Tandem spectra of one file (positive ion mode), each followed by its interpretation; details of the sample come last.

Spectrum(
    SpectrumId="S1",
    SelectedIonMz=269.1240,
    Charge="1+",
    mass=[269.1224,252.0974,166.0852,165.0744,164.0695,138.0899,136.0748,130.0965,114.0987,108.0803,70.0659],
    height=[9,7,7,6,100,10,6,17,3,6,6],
    annotation=["C11H17N4O4+ precursor","C11H14N3O4+ loss of NH3","C9H12NO2+","","C9H10NO2+","C6H10N4+•","C8H10NO+","C5H12N3O+","","C7H10N+","C4H8N+"]
)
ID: Ion C11H17N4O4+, likely [M+H]+ of C11H16N4O4; structure open. Confidence 0.94. Eluted at 0.7 min.

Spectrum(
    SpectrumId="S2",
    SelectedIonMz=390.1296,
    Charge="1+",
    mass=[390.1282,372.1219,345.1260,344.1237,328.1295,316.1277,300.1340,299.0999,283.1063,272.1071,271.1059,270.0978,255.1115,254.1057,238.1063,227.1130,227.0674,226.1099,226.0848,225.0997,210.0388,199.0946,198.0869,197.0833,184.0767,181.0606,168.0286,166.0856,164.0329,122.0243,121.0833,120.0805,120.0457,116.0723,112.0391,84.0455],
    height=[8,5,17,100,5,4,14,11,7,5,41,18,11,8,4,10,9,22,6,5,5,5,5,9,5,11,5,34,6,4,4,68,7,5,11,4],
    annotation=["C18H20N3O7+ precursor","","","C17H18N3O5+ loss of CH2O2","C17H18N3O4+ loss of CH2O3","C16H18N3O4+ loss of C2H2O3","C16H18N3O3+ loss of C2H2O4","C13H17NO7+•","C16H15N2O3+","","C15H15N2O3+","C12H16NO6+","C15H15N2O2+","","C12H16NO4+","","C9H11N2O5+","C14H14N2O+•","C14H12NO2+","","C9H8NO5+","","C8H12N3O3+","","C12H10NO+","C8H9N2O3+","C7H6NO4+","C9H12NO2+","C8H6NO3+","C6H4NO2+","","C8H10N+","","","C5H6NO2+",""]
)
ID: Ion C18H20N3O7+, likely [M+H]+ of C18H19N3O7; structure open. Confidence 0.72. Eluted at 0.5 min.

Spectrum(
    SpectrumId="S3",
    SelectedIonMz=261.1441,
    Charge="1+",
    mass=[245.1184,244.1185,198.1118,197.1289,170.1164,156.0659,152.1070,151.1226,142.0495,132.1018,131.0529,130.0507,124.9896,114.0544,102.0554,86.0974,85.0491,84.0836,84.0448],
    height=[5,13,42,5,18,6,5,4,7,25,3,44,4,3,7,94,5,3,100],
    annotation=["","","C10H16NO3+ loss of CH5NO2","C10H17N2O2+ loss of CH2O2 + H2O","C9H16NO2+ loss of C2H5NO3","","C9H14NO+","","C6H8NO3+","C6H14NO2+","","C5H8NO3+","","C5H8NO2+","","C5H12N+","","","C4H6NO+"]
)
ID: Putatively gamma-Glutamylleucine (C11H20N2O5, [M+H]+): CC(C)CC(NC(=O)CCC(N)C(=O)O)C(=O)O Isomers are not excluded. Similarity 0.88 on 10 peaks. Eluted at 0.9 min.

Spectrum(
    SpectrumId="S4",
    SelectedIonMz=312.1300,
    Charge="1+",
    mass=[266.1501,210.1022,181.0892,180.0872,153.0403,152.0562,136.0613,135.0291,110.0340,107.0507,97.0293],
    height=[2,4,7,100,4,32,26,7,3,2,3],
    annotation=["","","","C7H10N5O+","","","","","","",""]
)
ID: Ion C12H18N5O5+, likely [M+H]+ of C12H17N5O5; structure open. Confidence 0.90. Eluted at 0.7 min.

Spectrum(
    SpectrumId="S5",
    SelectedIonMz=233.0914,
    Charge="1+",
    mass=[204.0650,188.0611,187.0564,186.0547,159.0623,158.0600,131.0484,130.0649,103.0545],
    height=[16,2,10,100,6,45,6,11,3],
    annotation=["C11H10NO3+ loss of CH3N","","","C11H8NO2+ loss of CH5NO","","C10H8NO+ loss of C2H5NO2","C9H7O+","C9H8N+",""]
)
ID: Ion C12H13N2O3+, likely [M+H]+ of C12H12N2O3; structure open. Confidence 0.93. Eluted at 0.4 min.

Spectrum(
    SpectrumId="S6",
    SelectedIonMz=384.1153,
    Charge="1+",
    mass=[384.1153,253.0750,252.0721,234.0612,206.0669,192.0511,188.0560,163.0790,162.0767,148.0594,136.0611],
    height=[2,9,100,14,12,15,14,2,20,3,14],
    annotation=["C14H18N5O8+ precursor","","C9H10N5O4+ (*n1cnc2c(NC(CC(=O)O)C(=O)O)ncnc21)","","","","","","","C5H10NO4+",""]
)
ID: C14H17N5O8, seen as [M+H]+. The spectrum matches S-N6-succinyladenosine, OC(=O)C(CC(=O)O)Nc1ncnc2c1ncn2C1OC(CO)C(O)C1O (MSI level 2). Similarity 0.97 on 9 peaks. Eluted at 0.6 min.

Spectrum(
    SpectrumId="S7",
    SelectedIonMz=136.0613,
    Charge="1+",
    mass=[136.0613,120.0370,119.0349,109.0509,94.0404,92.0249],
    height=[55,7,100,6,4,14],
    annotation=["C5H6N5+ precursor","","C5H3N4+ loss of NH3","C4H5N4+ loss of HCN","C4H4N3+ loss of CH2N2","C4H2N3+ loss of CH4N2"]
)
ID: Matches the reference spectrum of Adenine. Formula C5H5N5, ion [M+H]+, structure Nc1ncnc2[nH]cnc12. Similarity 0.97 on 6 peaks. Eluted at 0.3 min.

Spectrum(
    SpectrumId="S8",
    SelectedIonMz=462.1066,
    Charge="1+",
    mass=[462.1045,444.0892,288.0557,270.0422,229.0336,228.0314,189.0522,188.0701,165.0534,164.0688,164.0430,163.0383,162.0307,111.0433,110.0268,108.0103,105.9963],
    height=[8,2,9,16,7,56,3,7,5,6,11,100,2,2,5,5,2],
    annotation=["C18H24NO11S+ precursor","","C7H14NO11+","C11H12NO5S+","","C9H10NO4S+","","C11H10NO2+","C9H9O3+","","","C9H7O3+","","","C2H8NO2S+","C2H6NO2S+",""]
)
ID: Ion C18H24NO11S+, likely [M+H]+ of C18H23NO11S; structure open. Confidence 0.91. Eluted at 0.8 min.

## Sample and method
Sample origin: Solanum tuberosum
MS platform: maXis
Preparation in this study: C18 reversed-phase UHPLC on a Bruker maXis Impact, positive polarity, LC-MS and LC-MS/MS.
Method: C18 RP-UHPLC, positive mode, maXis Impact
Project: Food potato 2018
MassIVE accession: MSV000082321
